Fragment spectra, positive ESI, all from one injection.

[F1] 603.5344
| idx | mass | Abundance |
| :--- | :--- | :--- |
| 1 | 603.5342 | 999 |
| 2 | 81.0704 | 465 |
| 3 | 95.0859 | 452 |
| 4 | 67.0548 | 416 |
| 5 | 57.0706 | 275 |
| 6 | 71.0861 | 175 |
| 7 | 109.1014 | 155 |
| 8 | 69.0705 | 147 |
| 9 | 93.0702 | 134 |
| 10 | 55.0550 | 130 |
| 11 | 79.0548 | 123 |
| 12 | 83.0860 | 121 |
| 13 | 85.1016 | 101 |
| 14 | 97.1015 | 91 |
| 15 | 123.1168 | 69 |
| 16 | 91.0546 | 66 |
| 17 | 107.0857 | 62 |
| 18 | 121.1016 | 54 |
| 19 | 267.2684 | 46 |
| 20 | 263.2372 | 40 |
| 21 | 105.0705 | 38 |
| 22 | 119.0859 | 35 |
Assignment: C39H71O4+; most likely C39H72O5 as [M+H-H2O]+. No structure assigned. Estimated probability 0.90. Retention 335 s.
Assigned peaks: m/z 55.0550 C4H7+; m/z 57.0706 C4H9+; m/z 67.0548 C5H7+; m/z 69.0705 C5H9+; m/z 71.0861 C5H11+; m/z 79.0548 C6H7+; m/z 81.0704 C6H9+; m/z 83.0860 C6H11+; m/z 85.1016 C6H13+; m/z 91.0546 C7H7+; m/z 93.0702 C7H9+; m/z 95.0859 C7H11+; m/z 97.1015 C7H13+; m/z 105.0705 C8H9+; m/z 107.0857 C8H11+; m/z 109.1014 C8H13+; m/z 119.0859 C9H11+; m/z 121.1016 C9H13+; m/z 123.1168 C9H15+; m/z 263.2372 C18H31O+; m/z 267.2684 C18H35O+; m/z 603.5342 C39H71O4+ precursor

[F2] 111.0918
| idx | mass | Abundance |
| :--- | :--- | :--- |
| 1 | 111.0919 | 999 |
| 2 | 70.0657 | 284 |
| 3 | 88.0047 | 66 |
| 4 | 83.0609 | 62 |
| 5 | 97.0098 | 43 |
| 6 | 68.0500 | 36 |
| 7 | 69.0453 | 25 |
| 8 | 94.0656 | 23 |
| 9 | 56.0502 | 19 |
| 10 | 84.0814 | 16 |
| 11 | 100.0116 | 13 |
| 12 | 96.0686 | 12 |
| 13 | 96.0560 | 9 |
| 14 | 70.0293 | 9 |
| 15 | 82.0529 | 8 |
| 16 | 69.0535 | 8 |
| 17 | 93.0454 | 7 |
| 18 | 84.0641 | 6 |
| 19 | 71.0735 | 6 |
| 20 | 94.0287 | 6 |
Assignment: Composition C6H11N2+; not identified further. Estimated probability 1.00. Retention 303 s.
Assigned peaks: m/z 56.0502 C3H6N+; m/z 68.0500 C4H6N+; m/z 69.0453 C3H5N2+; m/z 70.0657 C4H8N+; m/z 83.0609 C4H7N2+; m/z 84.0814 C5H10N+; m/z 94.0656 C6H8N+; m/z 111.0919 C6H11N2+ precursor

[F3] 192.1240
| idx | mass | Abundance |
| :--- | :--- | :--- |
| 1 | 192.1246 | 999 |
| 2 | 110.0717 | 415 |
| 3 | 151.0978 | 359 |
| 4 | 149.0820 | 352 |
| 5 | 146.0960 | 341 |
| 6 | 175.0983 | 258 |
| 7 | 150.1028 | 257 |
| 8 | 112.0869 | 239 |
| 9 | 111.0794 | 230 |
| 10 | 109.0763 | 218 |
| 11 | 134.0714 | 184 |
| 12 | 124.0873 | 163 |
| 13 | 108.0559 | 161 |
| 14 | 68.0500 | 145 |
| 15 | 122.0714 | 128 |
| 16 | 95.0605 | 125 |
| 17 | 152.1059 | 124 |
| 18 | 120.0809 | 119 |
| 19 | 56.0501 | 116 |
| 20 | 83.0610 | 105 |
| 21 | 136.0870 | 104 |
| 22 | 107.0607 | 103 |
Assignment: Best ion formula, uncertain: C9H14N5+. Estimated probability 0.78. Retention 304 s.
Assigned peaks: m/z 56.0501 C3H6N+; m/z 68.0500 C4H6N+; m/z 83.0610 C4H7N2+; m/z 95.0605 C5H7N2+; m/z 107.0607 C6H7N2+; m/z 108.0559 C5H6N3+; m/z 109.0763 C6H9N2+; m/z 110.0717 C5H8N3+; m/z 112.0869 C5H10N3+; m/z 122.0714 C6H8N3+; m/z 124.0873 C6H10N3+; m/z 134.0714 C7H8N3+; m/z 136.0870 C7H10N3+; m/z 149.0820 C7H9N4+; m/z 150.1028 C8H12N3+; m/z 151.0978 C7H11N4+; m/z 152.1059 C7H12N4+•; m/z 175.0983 C9H11N4+; m/z 192.1246 C9H14N5+ precursor

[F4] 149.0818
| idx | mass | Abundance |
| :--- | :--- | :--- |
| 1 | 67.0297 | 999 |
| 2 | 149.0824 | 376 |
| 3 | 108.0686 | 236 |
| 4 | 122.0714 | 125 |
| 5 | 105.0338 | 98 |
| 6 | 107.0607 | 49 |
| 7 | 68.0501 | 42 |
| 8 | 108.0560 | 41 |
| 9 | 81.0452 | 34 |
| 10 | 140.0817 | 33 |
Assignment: Composition C7H9N4+; not identified further. Estimated probability 1.00. Retention 309 s.
Assigned peaks: m/z 67.0297 C3H3N2+; m/z 68.0501 C4H6N+; m/z 107.0607 C6H7N2+; m/z 108.0560 C5H6N3+; m/z 108.0686 C6H8N2+•; m/z 122.0714 C6H8N3+; m/z 149.0824 C7H9N4+ precursor

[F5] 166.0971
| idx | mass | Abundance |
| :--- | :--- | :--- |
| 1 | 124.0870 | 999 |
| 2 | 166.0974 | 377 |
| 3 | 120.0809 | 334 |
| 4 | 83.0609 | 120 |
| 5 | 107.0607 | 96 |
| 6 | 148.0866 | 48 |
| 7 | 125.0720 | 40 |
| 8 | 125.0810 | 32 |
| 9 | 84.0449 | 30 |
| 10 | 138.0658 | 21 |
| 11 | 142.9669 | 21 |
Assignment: C8H12N3O+; most likely C8H11N3O as [M+H]+. No structure assigned. Estimated probability 0.85. Retention 313 s.
Assigned peaks: m/z 83.0609 C4H7N2+; m/z 107.0607 C6H7N2+; m/z 124.0870 C6H10N3+; m/z 125.0720 C6H9N2O+; m/z 148.0866 C8H10N3+; m/z 166.0974 C8H12N3O+ precursor

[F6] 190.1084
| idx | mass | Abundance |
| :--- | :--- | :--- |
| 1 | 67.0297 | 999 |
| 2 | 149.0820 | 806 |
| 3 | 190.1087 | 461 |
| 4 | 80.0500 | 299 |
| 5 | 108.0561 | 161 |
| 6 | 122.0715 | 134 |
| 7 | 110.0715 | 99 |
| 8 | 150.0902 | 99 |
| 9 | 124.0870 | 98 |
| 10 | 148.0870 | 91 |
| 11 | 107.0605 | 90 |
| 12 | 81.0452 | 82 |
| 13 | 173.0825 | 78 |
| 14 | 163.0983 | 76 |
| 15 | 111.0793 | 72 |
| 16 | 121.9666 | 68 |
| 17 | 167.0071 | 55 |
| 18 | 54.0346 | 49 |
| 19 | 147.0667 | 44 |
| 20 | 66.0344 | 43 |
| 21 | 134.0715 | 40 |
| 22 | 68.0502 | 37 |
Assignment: Composition C9H12N5+; not identified further. Estimated probability 0.99. Retention 324 s.
Assigned peaks: m/z 54.0346 C3H4N+; m/z 66.0344 C4H4N+; m/z 67.0297 C3H3N2+; m/z 80.0500 C5H6N+; m/z 81.0452 C4H5N2+; m/z 107.0605 C6H7N2+; m/z 108.0561 C5H6N3+; m/z 110.0715 C5H8N3+; m/z 122.0715 C6H8N3+; m/z 124.0870 C6H10N3+; m/z 134.0715 C7H8N3+; m/z 147.0667 C7H7N4+; m/z 148.0870 C8H10N3+; m/z 149.0820 C7H9N4+; m/z 163.0983 C8H11N4+; m/z 173.0825 C9H9N4+; m/z 190.1087 C9H12N5+ precursor

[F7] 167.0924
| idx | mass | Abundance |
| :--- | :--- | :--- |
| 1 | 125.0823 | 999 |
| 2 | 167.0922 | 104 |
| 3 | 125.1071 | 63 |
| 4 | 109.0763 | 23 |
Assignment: Best ion formula, uncertain: C7H11N4O+. Estimated probability 0.72. Retention 316 s.
Assigned peaks: m/z 125.0823 C5H9N4+; m/z 167.0922 C7H11N4O+ precursor

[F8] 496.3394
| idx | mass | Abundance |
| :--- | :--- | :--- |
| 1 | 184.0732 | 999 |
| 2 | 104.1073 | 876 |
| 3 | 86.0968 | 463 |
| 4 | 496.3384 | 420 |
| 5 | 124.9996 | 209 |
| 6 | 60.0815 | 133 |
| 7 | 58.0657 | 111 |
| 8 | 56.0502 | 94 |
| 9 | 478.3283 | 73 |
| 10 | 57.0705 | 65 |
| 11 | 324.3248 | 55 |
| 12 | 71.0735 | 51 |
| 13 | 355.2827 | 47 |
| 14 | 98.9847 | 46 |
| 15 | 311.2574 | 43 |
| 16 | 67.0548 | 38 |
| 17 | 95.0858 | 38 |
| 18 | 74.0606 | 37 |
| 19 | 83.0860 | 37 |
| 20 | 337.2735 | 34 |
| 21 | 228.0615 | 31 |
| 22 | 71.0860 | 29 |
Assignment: Fragments are those of a lysophosphatidylcholine. Mass fits LPC 16:0, C24H50NO7P, as [M+H]+. The spectrum gives chain length, not branching or attachment site. Retention 338 s.
Assigned peaks: m/z 56.0502 C3H6N+; m/z 57.0705 C4H9+; m/z 58.0657 C3H8N+; m/z 60.0815 C3H10N+; m/z 86.0968 C5H12N+; m/z 98.9847 H4O4P+; m/z 104.1073 C5H14NO+; m/z 124.9996 C2H6O4P+; m/z 184.0732 C5H15NO4P+; m/z 496.3384 C24H51NO7P+ precursor

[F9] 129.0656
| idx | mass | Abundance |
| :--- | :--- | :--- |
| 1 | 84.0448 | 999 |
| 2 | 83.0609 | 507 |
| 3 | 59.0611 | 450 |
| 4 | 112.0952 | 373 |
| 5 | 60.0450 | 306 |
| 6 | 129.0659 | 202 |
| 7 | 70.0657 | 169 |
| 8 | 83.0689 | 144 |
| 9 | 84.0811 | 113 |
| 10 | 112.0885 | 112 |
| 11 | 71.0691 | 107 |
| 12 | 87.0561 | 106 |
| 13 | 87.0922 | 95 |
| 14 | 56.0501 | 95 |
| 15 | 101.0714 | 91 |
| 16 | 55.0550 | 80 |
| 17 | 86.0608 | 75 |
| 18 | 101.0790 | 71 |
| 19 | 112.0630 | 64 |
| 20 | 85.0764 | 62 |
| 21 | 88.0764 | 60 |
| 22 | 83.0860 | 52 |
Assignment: Composition C5H9N2O2+; not identified further. Estimated probability 1.00. Retention 312 s.
Assigned peaks: m/z 55.0550 C4H7+; m/z 56.0501 C3H6N+; m/z 59.0611 C2H7N2+; m/z 60.0450 C2H6NO+; m/z 70.0657 C4H8N+; m/z 83.0609 C4H7N2+; m/z 84.0448 C4H6NO+; m/z 85.0764 C4H9N2+; m/z 86.0608 C4H8NO+; m/z 87.0561 C3H7N2O+; m/z 101.0714 C4H9N2O+; m/z 129.0659 C5H9N2O2+ precursor
Candidates for C5H10N2O3 [M+H-H2O]+, with the chance of each: Glutamine, NC(=O)CCC(N)C(=O)O: 0.31; 2-acetamido-3-aminopropanoic acid, CC(=O)NC(CN)C(=O)O: 0.14; CC(=O)NCC(N)C(=O)O: 0.06; not listed: 0.49

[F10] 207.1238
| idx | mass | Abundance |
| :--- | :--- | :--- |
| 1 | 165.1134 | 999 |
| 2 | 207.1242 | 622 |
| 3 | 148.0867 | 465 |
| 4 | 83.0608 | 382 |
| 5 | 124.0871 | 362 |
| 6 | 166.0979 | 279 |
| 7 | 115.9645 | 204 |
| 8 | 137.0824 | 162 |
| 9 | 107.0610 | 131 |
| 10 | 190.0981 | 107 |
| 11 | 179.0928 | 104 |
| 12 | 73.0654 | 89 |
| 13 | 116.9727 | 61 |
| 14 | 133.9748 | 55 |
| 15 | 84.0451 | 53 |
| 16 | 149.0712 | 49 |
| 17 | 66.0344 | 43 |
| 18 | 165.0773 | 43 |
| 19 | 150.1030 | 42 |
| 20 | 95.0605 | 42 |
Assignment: Composition C10H15N4O+; not identified further. Estimated probability 0.95. Retention 331 s.
Assigned peaks: m/z 66.0344 C4H4N+; m/z 73.0654 C4H9O+; m/z 83.0608 C4H7N2+; m/z 84.0451 C4H6NO+; m/z 95.0605 C5H7N2+; m/z 107.0610 C6H7N2+; m/z 124.0871 C6H10N3+; m/z 137.0824 C6H9N4+; m/z 148.0867 C8H10N3+; m/z 149.0712 C8H9N2O+; m/z 150.1030 C8H12N3+; m/z 165.0773 C7H9N4O+; m/z 165.1134 C8H13N4+; m/z 166.0979 C8H12N3O+; m/z 179.0928 C8H11N4O+; m/z 190.0981 C10H12N3O+; m/z 207.1242 C10H15N4O+ precursor

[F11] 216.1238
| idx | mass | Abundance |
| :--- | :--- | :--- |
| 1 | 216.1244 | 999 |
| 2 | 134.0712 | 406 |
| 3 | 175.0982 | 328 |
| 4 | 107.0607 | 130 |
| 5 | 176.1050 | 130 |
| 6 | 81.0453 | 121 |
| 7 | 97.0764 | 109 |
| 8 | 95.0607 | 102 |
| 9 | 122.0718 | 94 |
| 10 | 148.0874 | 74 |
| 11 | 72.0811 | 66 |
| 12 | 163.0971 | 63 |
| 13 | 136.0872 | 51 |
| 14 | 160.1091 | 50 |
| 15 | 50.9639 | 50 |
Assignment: Composition C11H14N5+; not identified further. Estimated probability 1.00. Retention 302 s.
Assigned peaks: m/z 72.0811 C4H10N+; m/z 81.0453 C4H5N2+; m/z 95.0607 C5H7N2+; m/z 97.0764 C5H9N2+; m/z 107.0607 C6H7N2+; m/z 122.0718 C6H8N3+; m/z 134.0712 C7H8N3+; m/z 136.0872 C7H10N3+; m/z 148.0874 C8H10N3+; m/z 175.0982 C9H11N4+; m/z 216.1244 C11H14N5+ precursor

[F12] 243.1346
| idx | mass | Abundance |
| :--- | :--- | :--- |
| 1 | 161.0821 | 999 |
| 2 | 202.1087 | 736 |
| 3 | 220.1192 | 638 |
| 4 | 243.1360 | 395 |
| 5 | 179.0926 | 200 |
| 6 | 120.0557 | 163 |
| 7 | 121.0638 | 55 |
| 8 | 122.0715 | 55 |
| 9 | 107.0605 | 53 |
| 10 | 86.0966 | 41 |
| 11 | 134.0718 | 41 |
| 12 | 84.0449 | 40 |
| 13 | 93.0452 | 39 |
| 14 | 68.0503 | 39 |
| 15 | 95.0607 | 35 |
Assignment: Composition C12H15N6+; not identified further. This ion alone may not settle the call. Estimated probability 0.97. Retention 311 s.
Assigned peaks: m/z 107.0605 C6H7N2+; m/z 120.0557 C6H6N3+; m/z 122.0715 C6H8N3+; m/z 134.0718 C7H8N3+; m/z 161.0821 C8H9N4+; m/z 202.1087 C10H12N5+; m/z 243.1360 C12H15N6+ precursor

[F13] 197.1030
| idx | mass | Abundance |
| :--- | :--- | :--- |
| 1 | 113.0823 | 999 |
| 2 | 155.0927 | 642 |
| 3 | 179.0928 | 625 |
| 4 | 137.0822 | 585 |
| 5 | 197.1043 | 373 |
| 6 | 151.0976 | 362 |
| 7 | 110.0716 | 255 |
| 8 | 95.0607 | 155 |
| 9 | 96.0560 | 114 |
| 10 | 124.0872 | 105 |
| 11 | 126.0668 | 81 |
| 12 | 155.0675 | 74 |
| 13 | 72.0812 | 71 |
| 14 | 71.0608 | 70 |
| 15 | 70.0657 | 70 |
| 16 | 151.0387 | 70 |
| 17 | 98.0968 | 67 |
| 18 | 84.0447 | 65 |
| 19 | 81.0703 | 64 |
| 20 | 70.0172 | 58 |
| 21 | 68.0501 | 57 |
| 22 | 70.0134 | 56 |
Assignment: Best ion formula, uncertain: C8H13N4O2+. Estimated probability 0.77. Retention 319 s.
Assigned peaks: m/z 68.0501 C4H6N+; m/z 70.0657 C4H8N+; m/z 71.0608 C3H7N2+; m/z 72.0812 C4H10N+; m/z 81.0703 C6H9+; m/z 84.0447 C4H6NO+; m/z 95.0607 C5H7N2+; m/z 96.0560 C4H6N3+; m/z 98.0968 C6H12N+; m/z 110.0716 C5H8N3+; m/z 113.0823 C4H9N4+; m/z 124.0872 C6H10N3+; m/z 126.0668 C5H8N3O+; m/z 137.0822 C6H9N4+; m/z 151.0976 C7H11N4+; m/z 155.0927 C6H11N4O+; m/z 179.0928 C8H11N4O+; m/z 197.1043 C8H13N4O2+ precursor

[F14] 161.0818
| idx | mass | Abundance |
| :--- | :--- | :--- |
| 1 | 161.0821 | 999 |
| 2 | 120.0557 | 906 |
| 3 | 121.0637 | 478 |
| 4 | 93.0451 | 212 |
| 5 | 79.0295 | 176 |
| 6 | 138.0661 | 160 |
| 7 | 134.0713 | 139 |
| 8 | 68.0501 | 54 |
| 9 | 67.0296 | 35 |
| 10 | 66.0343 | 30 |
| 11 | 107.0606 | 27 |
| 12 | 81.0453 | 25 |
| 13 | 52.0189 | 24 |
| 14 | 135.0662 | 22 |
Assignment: Composition C8H9N4+; not identified further. Estimated probability 1.00. Retention 318 s.
Assigned peaks: m/z 68.0501 C4H6N+; m/z 79.0295 C4H3N2+; m/z 93.0451 C5H5N2+; m/z 120.0557 C6H6N3+; m/z 121.0637 C6H7N3+•; m/z 134.0713 C7H8N3+; m/z 161.0821 C8H9N4+ precursor

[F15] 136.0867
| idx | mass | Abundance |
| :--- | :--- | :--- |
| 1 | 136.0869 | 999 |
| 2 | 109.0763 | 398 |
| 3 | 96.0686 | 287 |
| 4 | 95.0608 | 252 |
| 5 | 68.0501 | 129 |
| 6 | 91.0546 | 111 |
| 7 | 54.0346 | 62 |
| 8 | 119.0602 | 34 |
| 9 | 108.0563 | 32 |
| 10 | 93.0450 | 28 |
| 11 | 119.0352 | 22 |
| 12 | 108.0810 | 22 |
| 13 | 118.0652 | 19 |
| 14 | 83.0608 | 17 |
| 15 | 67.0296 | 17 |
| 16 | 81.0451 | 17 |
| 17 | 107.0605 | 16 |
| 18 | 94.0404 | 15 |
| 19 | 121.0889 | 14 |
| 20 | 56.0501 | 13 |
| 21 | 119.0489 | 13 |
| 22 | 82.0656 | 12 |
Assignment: Composition C7H10N3+; not identified further. Estimated probability 1.00. Retention 324 s.
Assigned peaks: m/z 54.0346 C3H4N+; m/z 67.0296 C3H3N2+; m/z 68.0501 C4H6N+; m/z 81.0451 C4H5N2+; m/z 83.0608 C4H7N2+; m/z 93.0450 C5H5N2+; m/z 95.0608 C5H7N2+; m/z 107.0605 C6H7N2+; m/z 108.0563 C5H6N3+; m/z 109.0763 C6H9N2+; m/z 119.0602 C7H7N2+; m/z 136.0869 C7H10N3+ precursor

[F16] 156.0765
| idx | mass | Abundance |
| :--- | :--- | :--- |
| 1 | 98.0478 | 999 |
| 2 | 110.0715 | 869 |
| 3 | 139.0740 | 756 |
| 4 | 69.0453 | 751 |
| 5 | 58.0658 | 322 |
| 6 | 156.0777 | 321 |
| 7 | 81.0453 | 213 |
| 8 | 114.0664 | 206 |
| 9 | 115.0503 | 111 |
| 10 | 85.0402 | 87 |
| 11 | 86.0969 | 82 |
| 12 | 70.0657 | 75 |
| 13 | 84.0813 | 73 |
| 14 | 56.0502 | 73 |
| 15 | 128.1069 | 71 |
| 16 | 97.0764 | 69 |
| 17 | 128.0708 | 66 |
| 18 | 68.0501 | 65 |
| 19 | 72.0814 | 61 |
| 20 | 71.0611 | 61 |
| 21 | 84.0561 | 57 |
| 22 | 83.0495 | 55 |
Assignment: C6H10N3O2+; most likely C6H9N3O2 as [M+H]+. No structure assigned. Estimated probability 0.71. Retention 321 s.
Assigned peaks: m/z 56.0502 C3H6N+; m/z 58.0658 C3H8N+; m/z 68.0501 C4H6N+; m/z 69.0453 C3H5N2+; m/z 70.0657 C4H8N+; m/z 71.0611 C3H7N2+; m/z 72.0814 C4H10N+; m/z 81.0453 C4H5N2+; m/z 84.0561 C3H6N3+; m/z 84.0813 C5H10N+; m/z 85.0402 C3H5N2O+; m/z 97.0764 C5H9N2+; m/z 110.0715 C5H8N3+; m/z 114.0664 C4H8N3O+; m/z 115.0503 C4H7N2O2+; m/z 139.0740 C6H9N3O+•; m/z 156.0777 C6H10N3O2+ precursor
Candidates for C6H9N3O2 [M+H]+, with the chance of each: histidine, NC(Cc1c[nH]cn1)C(=O)O: 0.35; not listed: 0.65

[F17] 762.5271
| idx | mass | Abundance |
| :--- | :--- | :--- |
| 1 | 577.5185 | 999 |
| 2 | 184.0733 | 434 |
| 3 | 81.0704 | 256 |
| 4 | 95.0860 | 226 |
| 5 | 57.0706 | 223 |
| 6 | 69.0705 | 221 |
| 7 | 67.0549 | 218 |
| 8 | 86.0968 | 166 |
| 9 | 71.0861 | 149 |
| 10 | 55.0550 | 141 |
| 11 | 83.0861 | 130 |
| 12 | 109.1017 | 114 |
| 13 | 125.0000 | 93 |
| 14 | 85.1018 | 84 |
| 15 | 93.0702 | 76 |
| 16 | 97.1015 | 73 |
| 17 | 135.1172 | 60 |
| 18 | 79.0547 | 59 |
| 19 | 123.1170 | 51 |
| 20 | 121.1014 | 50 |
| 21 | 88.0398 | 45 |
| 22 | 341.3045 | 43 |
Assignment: Level 3: PS 34:1 | C40H76NO10P | [M+H]+. Retention 335 s.
Assigned peaks: m/z 55.0550 C4H7+; m/z 57.0706 C4H9+; m/z 67.0549 C5H7+; m/z 69.0705 C5H9+; m/z 71.0861 C5H11+; m/z 79.0547 C6H7+; m/z 81.0704 C6H9+; m/z 83.0861 C6H11+; m/z 85.1018 C6H13+; m/z 88.0398 C3H6NO2+; m/z 93.0702 C7H9+; m/z 95.0860 C7H11+; m/z 97.1015 C7H13+; m/z 109.1017 C8H13+; m/z 121.1014 C9H13+; m/z 123.1170 C9H15+; m/z 135.1172 C10H15+; m/z 341.3045 C21H41O3+; m/z 577.5185 C37H69O4+

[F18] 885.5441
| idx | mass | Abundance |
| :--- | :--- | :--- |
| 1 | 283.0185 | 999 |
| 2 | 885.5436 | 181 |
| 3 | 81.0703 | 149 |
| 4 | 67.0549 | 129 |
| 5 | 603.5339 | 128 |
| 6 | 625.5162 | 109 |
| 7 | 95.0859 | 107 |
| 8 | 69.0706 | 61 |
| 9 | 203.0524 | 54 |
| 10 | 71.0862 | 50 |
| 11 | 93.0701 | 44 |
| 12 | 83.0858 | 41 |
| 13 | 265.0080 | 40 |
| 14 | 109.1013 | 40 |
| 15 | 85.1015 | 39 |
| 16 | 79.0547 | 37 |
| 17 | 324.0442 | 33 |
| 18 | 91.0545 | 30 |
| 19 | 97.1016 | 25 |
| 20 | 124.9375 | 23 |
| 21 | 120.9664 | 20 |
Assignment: C45H83NaO13P+; most likely C45H83O13P as [M+Na]+. No structure assigned. Likely class: Glycerophospholipids. Estimated probability 0.97. Retention 332 s.
Assigned peaks: m/z 67.0549 C5H7+; m/z 69.0706 C5H9+; m/z 71.0862 C5H11+; m/z 81.0703 C6H9+; m/z 83.0858 C6H11+; m/z 93.0701 C7H9+; m/z 95.0859 C7H11+; m/z 203.0524 C6H12NaO6+; m/z 265.0080 C6H11NaO8P+; m/z 283.0185 C6H13NaO9P+; m/z 885.5436 C45H83NaO13P+ precursor

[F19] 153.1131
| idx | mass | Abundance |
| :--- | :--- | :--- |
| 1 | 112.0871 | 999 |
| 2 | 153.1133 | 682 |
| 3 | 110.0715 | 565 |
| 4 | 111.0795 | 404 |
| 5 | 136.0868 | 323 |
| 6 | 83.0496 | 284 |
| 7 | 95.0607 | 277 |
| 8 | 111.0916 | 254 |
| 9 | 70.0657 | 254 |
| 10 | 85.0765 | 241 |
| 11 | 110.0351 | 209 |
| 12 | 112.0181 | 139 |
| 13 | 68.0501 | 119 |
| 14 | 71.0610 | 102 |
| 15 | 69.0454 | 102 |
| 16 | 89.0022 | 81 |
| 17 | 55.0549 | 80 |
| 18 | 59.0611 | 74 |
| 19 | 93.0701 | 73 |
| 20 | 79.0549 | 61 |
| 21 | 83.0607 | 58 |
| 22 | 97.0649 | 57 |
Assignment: Composition C7H13N4+; not identified further. Estimated probability 1.00. Retention 317 s.
Assigned peaks: m/z 55.0549 C4H7+; m/z 59.0611 C2H7N2+; m/z 68.0501 C4H6N+; m/z 69.0454 C3H5N2+; m/z 70.0657 C4H8N+; m/z 71.0610 C3H7N2+; m/z 83.0607 C4H7N2+; m/z 85.0765 C4H9N2+; m/z 95.0607 C5H7N2+; m/z 110.0715 C5H8N3+; m/z 111.0916 C6H11N2+; m/z 112.0871 C5H10N3+; m/z 136.0868 C7H10N3+; m/z 153.1133 C7H13N4+ precursor

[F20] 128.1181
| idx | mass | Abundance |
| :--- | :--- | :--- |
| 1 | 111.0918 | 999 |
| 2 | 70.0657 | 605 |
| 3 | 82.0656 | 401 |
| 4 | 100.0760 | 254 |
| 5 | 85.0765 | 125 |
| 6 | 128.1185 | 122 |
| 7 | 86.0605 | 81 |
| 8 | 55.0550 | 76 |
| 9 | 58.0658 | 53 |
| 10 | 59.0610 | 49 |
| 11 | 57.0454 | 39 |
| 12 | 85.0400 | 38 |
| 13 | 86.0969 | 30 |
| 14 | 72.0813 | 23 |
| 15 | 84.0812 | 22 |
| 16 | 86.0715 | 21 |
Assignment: C6H14N3+; most likely C6H13N3 as [M+H]+. No structure assigned. Estimated probability 0.89. Retention 326 s.
Assigned peaks: m/z 55.0550 C4H7+; m/z 58.0658 C3H8N+; m/z 59.0610 C2H7N2+; m/z 70.0657 C4H8N+; m/z 82.0656 C5H8N+; m/z 85.0765 C4H9N2+; m/z 111.0918 C6H11N2+; m/z 128.1185 C6H14N3+ precursor
Candidates for C6H13N3 [M+H]+, with the chance of each: 2-(2-methyl-4,5-dihydroimidazol-1-yl)ethanamine, CC1=NCCN1CCN: 0.23; (2-methyl-1,4,5,6-tetrahydropyrimidin-6-yl)methanamine, CC1=NCCC(CN)N1: 0.06; 2,6-dimethyl-1,4,5,6-tetrahydropyrimidin-4-amine, CC1=NC(N)CC(C)N1: 0.04; not listed: 0.67

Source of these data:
Instrument: Q Exactive Plus
Sample: method: positive mode, C8 column, Q Exactive Plus; run type: pooled QC
Title: Leishmania-8-13-2020-Hamster-liver-gut-spleen-negative
Repository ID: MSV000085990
